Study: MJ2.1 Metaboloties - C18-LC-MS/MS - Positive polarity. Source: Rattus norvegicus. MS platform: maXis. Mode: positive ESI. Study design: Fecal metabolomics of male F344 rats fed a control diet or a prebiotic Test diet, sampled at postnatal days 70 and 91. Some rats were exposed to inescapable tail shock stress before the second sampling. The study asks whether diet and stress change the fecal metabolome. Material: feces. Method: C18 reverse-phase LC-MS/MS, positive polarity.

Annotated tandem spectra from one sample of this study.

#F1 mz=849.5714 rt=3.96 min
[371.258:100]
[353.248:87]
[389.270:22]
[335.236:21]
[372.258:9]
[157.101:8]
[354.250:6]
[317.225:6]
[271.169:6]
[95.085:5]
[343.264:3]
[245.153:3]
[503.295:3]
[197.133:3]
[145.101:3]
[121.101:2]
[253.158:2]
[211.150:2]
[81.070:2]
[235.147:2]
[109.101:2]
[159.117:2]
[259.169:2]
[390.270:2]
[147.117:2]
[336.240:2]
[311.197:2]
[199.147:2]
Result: The ion is C48H81O12+. Class: Steroids and steroid derivatives.
Assigned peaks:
95.085 C7H11+
157.101 C12H13+
271.169 C18H23O2+
317.225 C24H29+
335.236 C24H31O+
353.248 C24H33O2+
371.258 C24H35O3+
389.270 C24H37O4+
Chance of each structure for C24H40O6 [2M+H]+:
0.30 CC(CCC(=O)O)C1CCC2C3C(O)C(O)C4CC(O)CCC4(C)C3CC(O)C12C
0.07 1beta-Hydroxycholic acid, CC(CCC(=O)O)C1CCC2C3C(O)CC4CC(O)CC(O)C4(C)C3CC(O)C12C
0.06 2b-Hydroxycholate, CC(CCC(=O)O)C1CCC2C3C(O)CC4CC(O)C(O)CC4(C)C3CC(O)C12C
0.04 CC(CCC(=O)O)C1CCC2C3C(O)CC4(O)CC(O)CCC4(C)C3CC(O)C12C
0.53 not listed

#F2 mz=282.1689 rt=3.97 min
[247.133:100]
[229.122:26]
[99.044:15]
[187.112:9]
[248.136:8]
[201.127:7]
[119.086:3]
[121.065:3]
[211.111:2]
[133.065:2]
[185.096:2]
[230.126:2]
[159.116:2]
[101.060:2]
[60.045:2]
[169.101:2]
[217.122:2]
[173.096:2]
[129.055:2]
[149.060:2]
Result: Ion C15H24NO4+, likely [M+NH4]+ of C15H20O4; structure open.
Assigned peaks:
99.044 C5H7O2+ (C10H17NO2 lost)
187.112 C13H15O+ (C2H9NO3 lost)
201.127 C14H17O+ (CH7NO3 lost)
229.122 C15H17O2+ (2 H2O + NH3 lost)
247.133 C15H19O3+ (H2O + NH3 lost)

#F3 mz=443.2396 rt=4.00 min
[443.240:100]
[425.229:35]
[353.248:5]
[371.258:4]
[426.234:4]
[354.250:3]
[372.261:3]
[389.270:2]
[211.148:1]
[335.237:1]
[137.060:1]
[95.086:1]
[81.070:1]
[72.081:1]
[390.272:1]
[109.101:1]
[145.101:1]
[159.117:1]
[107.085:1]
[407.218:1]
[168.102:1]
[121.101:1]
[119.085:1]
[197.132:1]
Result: Ion C24H36NaO6+, likely [M+Na]+ of C24H36O6; structure open.
Assigned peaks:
425.229 C24H34NaO5+ (H2O lost)
443.240 C24H36NaO6+ (precursor)

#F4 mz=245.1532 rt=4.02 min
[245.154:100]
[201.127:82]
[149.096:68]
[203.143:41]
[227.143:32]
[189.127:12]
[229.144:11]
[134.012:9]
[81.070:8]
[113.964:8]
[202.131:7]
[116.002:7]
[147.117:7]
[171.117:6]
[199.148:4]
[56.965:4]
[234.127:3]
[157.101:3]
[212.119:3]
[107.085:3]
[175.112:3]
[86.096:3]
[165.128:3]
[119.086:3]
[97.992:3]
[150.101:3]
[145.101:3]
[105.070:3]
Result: The ion is C16H21O2+.
Assigned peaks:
81.070 C6H9+ (C10H12O2 lost)
107.085 C8H11+ (C8H10O2 lost)
147.117 C11H15+ (C5H6O2 lost)
149.096 C10H13O+ (C6H8O lost)
157.101 C12H13+ (C4H8O2 lost)
171.117 C13H15+ (C3H6O2 lost)
189.127 C13H17O+ (C3H4O lost)
199.148 C15H19+ (CH2O2 lost)
201.127 C14H17O+ (C2H4O lost)
203.143 C14H19O+ (C2H2O lost)
227.143 C16H19O+ (H2O lost)
245.154 C16H21O2+ (precursor)

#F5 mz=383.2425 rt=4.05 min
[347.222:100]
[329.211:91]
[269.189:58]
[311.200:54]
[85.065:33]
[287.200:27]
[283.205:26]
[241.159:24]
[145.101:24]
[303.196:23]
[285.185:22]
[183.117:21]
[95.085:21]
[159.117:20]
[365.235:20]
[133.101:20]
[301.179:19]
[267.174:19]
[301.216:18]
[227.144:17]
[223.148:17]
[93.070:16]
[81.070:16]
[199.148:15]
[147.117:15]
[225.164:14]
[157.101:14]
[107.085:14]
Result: Ion C21H35O6+, likely [M+H]+ of C21H34O6; structure open. Class: Steroids and steroid derivatives.
Assigned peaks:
81.070 C6H9+
85.065 C5H9O+
93.070 C7H9+
95.085 C7H11+
107.085 C8H11+
133.101 C10H13+
145.101 C11H13+
147.117 C11H15+
157.101 C12H13+
159.117 C12H15+
183.117 C14H15+
199.148 C15H19+ (C6H16O6 lost)
267.174 C19H23O+ (C2H12O5 lost)
269.189 C19H25O+ (C2H10O5 lost)
283.205 C20H27O+ (CH8O5 lost)
285.185 C19H25O2+ (C2H10O4 lost)
287.200 C19H27O2+ (C2H8O4 lost)
301.179 C19H25O3+ (C2H10O3 lost)
301.216 C20H29O2+ (CH6O4 lost)
303.196 C19H27O3+ (C2H8O3 lost)
311.200 C21H27O2+ (H8O4 lost)
329.211 C21H29O3+ (3 H2O lost)
347.222 C21H31O4+ (2 H2O lost)

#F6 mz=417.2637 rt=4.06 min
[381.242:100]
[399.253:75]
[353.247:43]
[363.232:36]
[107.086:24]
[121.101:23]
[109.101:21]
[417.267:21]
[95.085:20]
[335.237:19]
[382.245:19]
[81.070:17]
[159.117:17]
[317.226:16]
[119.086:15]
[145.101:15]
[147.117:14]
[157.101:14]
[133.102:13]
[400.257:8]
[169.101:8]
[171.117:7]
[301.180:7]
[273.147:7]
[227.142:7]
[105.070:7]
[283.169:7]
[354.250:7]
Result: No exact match. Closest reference: Dehydrocholic acid, CC(CCC(=O)O)C1CCC2C3C(=O)CC4CC(=O)CCC4(C)C3CC(=O)C12C ([M+H]+ 403.2479), shifted by +14.0157 (+CH2). That gives C25H36O5 ([M+H]+). The formula is firmer than the structure.
Assigned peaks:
81.070 C6H9+
95.085 C7H11+
105.070 C8H9+
107.086 C8H11+
109.101 C8H13+
119.086 C9H11+
121.101 C9H13+
133.102 C10H13+
145.101 C11H13+
147.117 C11H15+
157.101 C12H13+
159.117 C12H15+
169.101 C13H13+
171.117 C13H15+
227.142 C16H19O+ (C9H18O4 lost)
317.226 C24H29+ (CH8O5 lost)
335.237 C24H31O+ (CH6O4 lost)
353.247 C24H33O2+ (CH2O2 + H2O lost)
363.232 C25H31O2+ (3 H2O lost)
381.242 C25H33O3+ (2 H2O lost)
399.253 C25H35O4+ (H2O lost)
417.267 C25H37O5+ (precursor)

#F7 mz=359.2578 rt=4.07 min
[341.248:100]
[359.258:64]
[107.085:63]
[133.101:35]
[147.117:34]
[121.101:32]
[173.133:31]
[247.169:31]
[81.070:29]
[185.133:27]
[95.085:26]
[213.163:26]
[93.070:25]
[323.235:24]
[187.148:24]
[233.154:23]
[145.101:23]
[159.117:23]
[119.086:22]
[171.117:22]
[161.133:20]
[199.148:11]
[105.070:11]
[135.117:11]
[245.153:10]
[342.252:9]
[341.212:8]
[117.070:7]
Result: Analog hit: a known compound | CC(CCC(=O)O)C1CCC2C3C(O)C(C)C4CC(O)CCC4(C)C3CC(O)C12C | [M+H-2H2O]+ | delta -28.0313 | -C2H4. Ion formula C23H35O3+. The scaffold is a hypothesis.
Assigned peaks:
81.070 C6H9+
93.070 C7H9+
95.085 C7H11+
105.070 C8H9+
107.085 C8H11+
117.070 C9H9+
119.086 C9H11+
121.101 C9H13+
133.101 C10H13+
135.117 C10H15+
145.101 C11H13+
147.117 C11H15+
159.117 C12H15+
161.133 C12H17+ (C11H18O3 lost)
171.117 C13H15+ (C10H20O3 lost)
173.133 C13H17+ (C10H18O3 lost)
185.133 C14H17+ (C9H18O3 lost)
187.148 C14H19+ (C9H16O3 lost)
199.148 C15H19+ (C8H16O3 lost)
213.163 C16H21+ (C7H14O3 lost)
233.154 C15H21O2+ (C8H14O lost)
245.153 C16H21O2+ (C7H14O lost)
247.169 C16H23O2+ (C7H12O lost)
323.235 C23H31O+ (2 H2O lost)
341.248 C23H33O2+ (H2O lost)
359.258 C23H35O3+ (precursor)

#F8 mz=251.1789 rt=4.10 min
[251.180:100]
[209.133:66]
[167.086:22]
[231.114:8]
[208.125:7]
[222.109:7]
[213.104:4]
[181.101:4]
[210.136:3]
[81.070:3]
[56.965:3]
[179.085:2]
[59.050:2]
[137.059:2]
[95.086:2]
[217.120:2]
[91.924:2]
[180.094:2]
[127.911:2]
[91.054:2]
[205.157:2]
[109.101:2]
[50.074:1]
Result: The ion is C19H23+.
Assigned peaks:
81.070 C6H9+ (C13H14 lost)
167.086 C13H11+ (C6H12 lost)
181.101 C14H13+ (C5H10 lost)
208.125 C16H16+•
209.133 C16H17+ (C3H6 lost)
251.180 C19H23+ (precursor)

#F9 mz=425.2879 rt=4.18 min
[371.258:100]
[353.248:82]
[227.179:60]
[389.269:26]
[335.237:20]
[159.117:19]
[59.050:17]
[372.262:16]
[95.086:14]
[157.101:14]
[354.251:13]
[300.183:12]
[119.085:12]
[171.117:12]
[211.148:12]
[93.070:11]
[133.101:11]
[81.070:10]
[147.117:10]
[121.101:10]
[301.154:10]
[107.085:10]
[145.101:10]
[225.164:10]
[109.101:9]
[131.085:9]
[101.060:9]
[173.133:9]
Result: The ion is C24H41O6+. Class: Steroids and steroid derivatives.
Assigned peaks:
59.050 C3H7O+
81.070 C6H9+
93.070 C7H9+
95.086 C7H11+
101.060 C5H9O2+
107.085 C8H11+
109.101 C8H13+
119.085 C9H11+
121.101 C9H13+
131.085 C10H11+
133.101 C10H13+
145.101 C11H13+
147.117 C11H15+
157.101 C12H13+
159.117 C12H15+
171.117 C13H15+
173.133 C13H17+
211.148 C16H19+
225.164 C17H21+
227.179 C17H23+ (C7H18O6 lost)
335.237 C24H31O+ (H10O5 lost)
353.248 C24H33O2+ (H8O4 lost)
371.258 C24H35O3+ (3 H2O lost)
389.269 C24H37O4+ (2 H2O lost)

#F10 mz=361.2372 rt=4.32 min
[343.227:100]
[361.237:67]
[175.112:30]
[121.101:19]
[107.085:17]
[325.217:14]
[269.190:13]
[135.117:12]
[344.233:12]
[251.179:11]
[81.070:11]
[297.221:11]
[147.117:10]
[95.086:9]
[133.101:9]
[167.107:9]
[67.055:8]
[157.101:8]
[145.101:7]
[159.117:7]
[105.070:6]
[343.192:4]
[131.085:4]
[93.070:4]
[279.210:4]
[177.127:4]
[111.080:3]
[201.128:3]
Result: Ion C22H33O4+, likely [M+H]+ of C22H32O4; structure open. Class: Steroids and steroid derivatives.
Assigned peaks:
67.055 C5H7+
81.070 C6H9+
95.086 C7H11+
105.070 C8H9+
107.085 C8H11+
121.101 C9H13+
133.101 C10H13+
135.117 C10H15+
145.101 C11H13+
147.117 C11H15+
157.101 C12H13+
159.117 C12H15+
167.107 C10H15O2+ (C12H18O2 lost)
175.112 C12H15O+ (C10H18O3 lost)
251.179 C19H23+ (C3H10O4 lost)
269.190 C19H25O+ (C3H8O3 lost)
297.221 C21H29O+ (CH2O2 + H2O lost)
325.217 C22H29O2+ (2 H2O lost)
343.227 C22H31O3+ (H2O lost)
361.237 C22H33O4+ (precursor)
Chance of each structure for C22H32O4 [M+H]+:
0.06 9alpha-hydroxy-3-oxo-23,24-bisnorchol-4-en-22-oate, CC(C(=O)O)C1CCC2C3CCC4=CC(=O)CCC4(C)C3(O)CCC12C
0.04 CC(C(=O)O)C1CCC2C3CCC4CC5CCC4(C)C3(O5)C(=O)CC12C
0.03 CC(C(=O)O)C1CCC2C3=CC(=O)C4CC(O)CCC4(C)C3CCC21C (in silico)
0.87 not listed

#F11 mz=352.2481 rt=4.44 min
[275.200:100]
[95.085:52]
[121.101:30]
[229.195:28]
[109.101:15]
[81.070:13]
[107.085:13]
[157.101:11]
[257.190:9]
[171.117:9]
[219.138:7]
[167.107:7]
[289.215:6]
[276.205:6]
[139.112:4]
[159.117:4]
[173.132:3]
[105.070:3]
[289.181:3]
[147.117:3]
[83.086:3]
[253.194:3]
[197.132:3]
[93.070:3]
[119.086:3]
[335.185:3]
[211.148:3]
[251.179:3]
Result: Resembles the [M+NH4]+ spectrum of 6-acetyloxy-7-ethenyl-1,4a,7-trimethyl-3,4,4b,5,6,8,10,10a-octahydro-2H-phenanthrene-1-carboxylic acid (C=CC1(C)CC2=CCC3C(C)(C(=O)O)CCCC3(C)C2CC1OC(C)=O, m/z 378.2639); the precursor differs by -C2H2. So [M+NH4]+ of C20H30O4. The link is tentative.
Assigned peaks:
81.070 C6H9+
83.086 C6H11+
93.070 C7H9+
95.085 C7H11+
105.070 C8H9+
107.085 C8H11+
109.101 C8H13+
119.086 C9H11+
121.101 C9H13+
139.112 C9H15O+
147.117 C11H15+
157.101 C12H13+ (C8H21NO4 lost)
159.117 C12H15+ (C8H19NO4 lost)
167.107 C10H15O2+ (C10H19NO2 lost)
171.117 C13H15+ (C7H19NO4 lost)
173.132 C13H17+ (C7H17NO4 lost)
219.138 C14H19O2+ (C6H15NO2 lost)
229.195 C17H25+ (C3H9NO4 lost)
257.190 C18H25O+ (C2H9NO3 lost)
275.200 C18H27O2+ (C2H7NO2 lost)

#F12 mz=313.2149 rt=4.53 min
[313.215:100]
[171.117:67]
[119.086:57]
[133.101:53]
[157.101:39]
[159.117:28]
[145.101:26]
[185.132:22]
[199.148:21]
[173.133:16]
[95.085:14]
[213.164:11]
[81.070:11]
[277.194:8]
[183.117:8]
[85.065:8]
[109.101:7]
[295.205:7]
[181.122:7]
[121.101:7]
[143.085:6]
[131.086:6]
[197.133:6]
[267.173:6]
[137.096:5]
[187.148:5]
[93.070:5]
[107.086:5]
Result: Tentative composition C21H29O2+.
Assigned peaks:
81.070 C6H9+
85.065 C5H9O+
93.070 C7H9+
95.085 C7H11+
107.086 C8H11+
109.101 C8H13+
119.086 C9H11+ (C12H18O2 lost)
121.101 C9H13+ (C12H16O2 lost)
131.086 C10H11+ (C11H18O2 lost)
133.101 C10H13+ (C11H16O2 lost)
137.096 C9H13O+ (C12H16O lost)
143.085 C11H11+ (C10H18O2 lost)
145.101 C11H13+ (C10H16O2 lost)
157.101 C12H13+ (C9H16O2 lost)
159.117 C12H15+ (C9H14O2 lost)
171.117 C13H15+ (C8H14O2 lost)
173.133 C13H17+ (C8H12O2 lost)
181.122 C11H17O2+ (C10H12 lost)
183.117 C14H15+ (C7H14O2 lost)
185.132 C14H17+ (C7H12O2 lost)
187.148 C14H19+ (C7H10O2 lost)
197.133 C15H17+ (C6H12O2 lost)
199.148 C15H19+ (C6H10O2 lost)
213.164 C16H21+ (C5H8O2 lost)
267.173 C19H23O+ (C2H6O lost)
277.194 C21H25+ (2 H2O lost)
295.205 C21H27O+ (H2O lost)
313.215 C21H29O2+ (precursor)

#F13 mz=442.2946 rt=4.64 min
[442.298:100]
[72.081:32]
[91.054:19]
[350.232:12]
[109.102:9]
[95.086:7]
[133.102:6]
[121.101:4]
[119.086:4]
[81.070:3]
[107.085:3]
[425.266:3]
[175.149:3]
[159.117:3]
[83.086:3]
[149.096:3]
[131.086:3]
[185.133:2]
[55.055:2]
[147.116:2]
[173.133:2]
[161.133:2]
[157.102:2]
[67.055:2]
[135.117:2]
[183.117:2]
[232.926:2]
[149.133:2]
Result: The ion is C27H40NO4+.
Assigned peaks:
55.055 C4H7+
67.055 C5H7+
72.081 C4H10N+
81.070 C6H9+
83.086 C6H11+
91.054 C7H7+
95.086 C7H11+
107.085 C8H11+
109.102 C8H13+
119.086 C9H11+
121.101 C9H13+
131.086 C10H11+
133.102 C10H13+
135.117 C10H15+
147.116 C11H15+
149.096 C10H13O+
149.133 C11H17+
157.102 C12H13+
159.117 C12H15+
161.133 C12H17+
173.133 C13H17+
183.117 C14H15+
185.133 C14H17+
350.232 C20H32NO4+ (C7H8 lost)
442.298 C27H40NO4+ (precursor)

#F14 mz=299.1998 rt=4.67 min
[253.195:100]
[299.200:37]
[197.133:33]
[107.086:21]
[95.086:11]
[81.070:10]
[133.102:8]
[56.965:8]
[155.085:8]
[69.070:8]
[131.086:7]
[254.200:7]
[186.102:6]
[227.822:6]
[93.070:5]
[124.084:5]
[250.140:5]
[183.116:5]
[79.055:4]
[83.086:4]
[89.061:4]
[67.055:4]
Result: The ion is C20H27O2+.
Assigned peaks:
67.055 C5H7+
69.070 C5H9+
79.055 C6H7+
81.070 C6H9+
83.086 C6H11+
93.070 C7H9+
95.086 C7H11+
107.086 C8H11+ (C12H16O2 lost)
131.086 C10H11+ (C10H16O2 lost)
133.102 C10H13+ (C10H14O2 lost)
155.085 C12H11+ (C8H16O2 lost)
197.133 C15H17+ (C5H10O2 lost)
253.195 C19H25+ (CH2O2 lost)
299.200 C20H27O2+ (precursor)

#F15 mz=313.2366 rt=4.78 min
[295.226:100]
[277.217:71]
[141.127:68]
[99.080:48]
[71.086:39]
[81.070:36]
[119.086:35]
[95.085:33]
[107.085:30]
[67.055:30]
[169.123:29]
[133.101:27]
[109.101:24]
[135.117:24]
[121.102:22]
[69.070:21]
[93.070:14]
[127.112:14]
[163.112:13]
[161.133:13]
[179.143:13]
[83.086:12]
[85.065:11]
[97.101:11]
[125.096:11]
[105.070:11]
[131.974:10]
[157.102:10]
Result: The ion is C18H33O4+.
Assigned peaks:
67.055 C5H7+
69.070 C5H9+
71.086 C5H11+
81.070 C6H9+
83.086 C6H11+
85.065 C5H9O+
93.070 C7H9+
95.085 C7H11+
97.101 C7H13+
99.080 C6H11O+
105.070 C8H9+
107.085 C8H11+
109.101 C8H13+
119.086 C9H11+ (C9H22O4 lost)
121.102 C9H13+ (C9H20O4 lost)
125.096 C8H13O+ (C10H20O3 lost)
127.112 C8H15O+ (C10H18O3 lost)
133.101 C10H13+ (C8H20O4 lost)
135.117 C10H15+ (C8H18O4 lost)
141.127 C9H17O+ (C9H16O3 lost)
157.102 C12H13+ (C6H20O4 lost)
161.133 C12H17+ (C6H16O4 lost)
163.112 C11H15O+ (C7H18O3 lost)
169.123 C10H17O2+ (C8H16O2 lost)
179.143 C12H19O+ (C6H14O3 lost)
277.217 C18H29O2+ (2 H2O lost)
295.226 C18H31O3+ (H2O lost)

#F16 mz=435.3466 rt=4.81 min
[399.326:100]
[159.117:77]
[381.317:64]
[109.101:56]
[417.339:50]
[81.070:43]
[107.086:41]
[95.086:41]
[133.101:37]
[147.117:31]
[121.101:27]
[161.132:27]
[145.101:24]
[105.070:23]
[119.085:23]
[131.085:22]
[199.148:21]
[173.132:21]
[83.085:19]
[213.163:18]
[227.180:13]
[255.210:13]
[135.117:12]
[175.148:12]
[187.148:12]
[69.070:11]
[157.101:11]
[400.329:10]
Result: The ion is C27H47O4+. Class: Steroids and steroid derivatives.
Assigned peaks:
69.070 C5H9+
81.070 C6H9+
83.085 C6H11+
95.086 C7H11+
105.070 C8H9+
107.086 C8H11+
109.101 C8H13+
119.085 C9H11+
121.101 C9H13+
131.085 C10H11+
133.101 C10H13+
135.117 C10H15+
145.101 C11H13+
147.117 C11H15+
157.101 C12H13+
159.117 C12H15+
161.132 C12H17+
173.132 C13H17+
175.148 C13H19+
187.148 C14H19+
199.148 C15H19+
213.163 C16H21+
227.180 C17H23+
381.317 C27H41O+ (3 H2O lost)
399.326 C27H43O2+ (2 H2O lost)

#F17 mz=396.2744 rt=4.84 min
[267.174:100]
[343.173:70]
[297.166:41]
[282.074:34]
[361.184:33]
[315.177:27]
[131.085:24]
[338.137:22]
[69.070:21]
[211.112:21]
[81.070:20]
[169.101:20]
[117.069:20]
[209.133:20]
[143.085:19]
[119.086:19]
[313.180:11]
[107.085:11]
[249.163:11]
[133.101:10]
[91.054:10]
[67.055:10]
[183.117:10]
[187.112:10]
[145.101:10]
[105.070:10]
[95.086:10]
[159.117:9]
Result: Ion C22H38NO5+, likely [M+NH4]+ of C22H34O5; structure open.
Assigned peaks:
67.055 C5H7+
69.070 C5H9+
81.070 C6H9+
91.054 C7H7+
95.086 C7H11+
105.070 C8H9+
107.085 C8H11+
117.069 C9H9+
119.086 C9H11+
131.085 C10H11+
133.101 C10H13+
143.085 C11H11+
145.101 C11H13+
159.117 C12H15+
169.101 C13H13+
183.117 C14H15+
187.112 C13H15O+
209.133 C16H17+ (C6H21NO5 lost)
211.112 C15H15O+ (C7H23NO4 lost)
249.163 C19H21+ (C3H17NO5 lost)
267.174 C19H23O+ (C3H15NO4 lost)

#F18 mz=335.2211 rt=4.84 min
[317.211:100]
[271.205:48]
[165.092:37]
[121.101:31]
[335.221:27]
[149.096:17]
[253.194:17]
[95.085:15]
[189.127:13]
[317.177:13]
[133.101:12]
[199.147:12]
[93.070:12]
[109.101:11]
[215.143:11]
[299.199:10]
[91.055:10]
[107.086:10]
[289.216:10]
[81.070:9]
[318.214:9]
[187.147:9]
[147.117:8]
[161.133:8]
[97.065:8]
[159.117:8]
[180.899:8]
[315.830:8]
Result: The ion is C20H31O4+.
Assigned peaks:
81.070 C6H9+
91.055 C7H7+
93.070 C7H9+
95.085 C7H11+
97.065 C6H9O+
107.086 C8H11+
109.101 C8H13+
121.101 C9H13+
133.101 C10H13+
147.117 C11H15+ (C9H16O4 lost)
149.096 C10H13O+ (C10H18O3 lost)
159.117 C12H15+ (C8H16O4 lost)
161.133 C12H17+ (C8H14O4 lost)
165.092 C10H13O2+ (C10H18O2 lost)
187.147 C14H19+ (C6H12O4 lost)
189.127 C13H17O+ (C7H14O3 lost)
215.143 C15H19O+ (C5H12O3 lost)
253.194 C19H25+ (CH6O4 lost)
271.205 C19H27O+ (CH2O2 + H2O lost)
289.216 C19H29O2+ (CH2O2 lost)
317.211 C20H29O3+ (H2O lost)
335.221 C20H31O4+ (precursor)

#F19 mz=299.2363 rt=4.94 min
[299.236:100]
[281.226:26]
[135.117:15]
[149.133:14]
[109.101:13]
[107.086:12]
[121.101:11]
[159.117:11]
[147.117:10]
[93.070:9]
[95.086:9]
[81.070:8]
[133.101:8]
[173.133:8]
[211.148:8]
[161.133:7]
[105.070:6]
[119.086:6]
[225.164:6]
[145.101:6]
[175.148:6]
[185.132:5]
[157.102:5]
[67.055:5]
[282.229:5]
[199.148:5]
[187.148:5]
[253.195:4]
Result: The ion is C21H31O+.
Assigned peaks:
67.055 C5H7+
81.070 C6H9+
93.070 C7H9+
95.086 C7H11+
105.070 C8H9+ (C13H22O lost)
107.086 C8H11+ (C13H20O lost)
109.101 C8H13+ (C13H18O lost)
119.086 C9H11+ (C12H20O lost)
121.101 C9H13+ (C12H18O lost)
133.101 C10H13+ (C11H18O lost)
135.117 C10H15+ (C11H16O lost)
145.101 C11H13+ (C10H18O lost)
147.117 C11H15+ (C10H16O lost)
149.133 C11H17+ (C10H14O lost)
157.102 C12H13+ (C9H18O lost)
159.117 C12H15+ (C9H16O lost)
161.133 C12H17+ (C9H14O lost)
173.133 C13H17+ (C8H14O lost)
175.148 C13H19+ (C8H12O lost)
185.132 C14H17+ (C7H14O lost)
187.148 C14H19+ (C7H12O lost)
199.148 C15H19+ (C6H12O lost)
211.148 C16H19+ (C5H12O lost)
225.164 C17H21+ (C4H10O lost)
253.195 C19H25+ (C2H6O lost)
281.226 C21H29+ (H2O lost)
299.236 C21H31O+ (precursor)

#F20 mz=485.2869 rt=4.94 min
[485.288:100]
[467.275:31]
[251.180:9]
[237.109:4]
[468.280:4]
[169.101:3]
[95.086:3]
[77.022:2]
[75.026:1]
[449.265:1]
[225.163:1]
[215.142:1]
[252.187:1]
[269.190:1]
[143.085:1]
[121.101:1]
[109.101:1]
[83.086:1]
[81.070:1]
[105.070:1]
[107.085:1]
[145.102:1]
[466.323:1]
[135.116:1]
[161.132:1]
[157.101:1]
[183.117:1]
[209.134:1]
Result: Ion C27H42NaO6+, likely [M+Na]+ of C27H42O6; structure open. Class: Steroids and steroid derivatives.
Assigned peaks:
95.086 C7H11+
169.101 C13H13+
237.109 C11H18NaO4+
251.180 C19H23+
467.275 C27H40NaO5+ (H2O lost)
485.288 C27H42NaO6+ (precursor)

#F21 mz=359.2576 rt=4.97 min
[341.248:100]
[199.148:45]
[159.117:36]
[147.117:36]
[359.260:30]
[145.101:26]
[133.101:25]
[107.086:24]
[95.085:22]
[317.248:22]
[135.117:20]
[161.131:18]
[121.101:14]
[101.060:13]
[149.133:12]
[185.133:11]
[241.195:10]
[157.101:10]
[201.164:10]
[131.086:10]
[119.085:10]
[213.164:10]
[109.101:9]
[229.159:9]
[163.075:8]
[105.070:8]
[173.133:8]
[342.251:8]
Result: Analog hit: Muricholic acid | CC(CCC(=O)O)C1CCC2C3C(O)C(O)C4CC(O)CCC4(C)C3CCC12C | [M+H-2H2O]+ | delta -14.0157 | -CH2. Ion formula C23H35O3+. The scaffold is a hypothesis.
Assigned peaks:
95.085 C7H11+
101.060 C5H9O2+
105.070 C8H9+
107.086 C8H11+
109.101 C8H13+
119.085 C9H11+
121.101 C9H13+
131.086 C10H11+
133.101 C10H13+
135.117 C10H15+
145.101 C11H13+
147.117 C11H15+
149.133 C11H17+
157.101 C12H13+
159.117 C12H15+
173.133 C13H17+ (C10H18O3 lost)
185.133 C14H17+ (C9H18O3 lost)
199.148 C15H19+ (C8H16O3 lost)
201.164 C15H21+ (C8H14O3 lost)
213.164 C16H21+ (C7H14O3 lost)
241.195 C18H25+ (C5H10O3 lost)
341.248 C23H33O2+ (H2O lost)
359.260 C23H35O3+ (precursor)

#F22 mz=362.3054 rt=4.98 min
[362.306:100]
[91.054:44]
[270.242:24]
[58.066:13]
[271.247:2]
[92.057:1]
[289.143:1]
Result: The ion is C23H40NO2+. Class: Benzene and substituted derivatives.
Assigned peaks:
58.066 C3H8N+
91.054 C7H7+
270.242 C16H32NO2+ (C7H8 lost)
362.306 C23H40NO2+ (precursor)
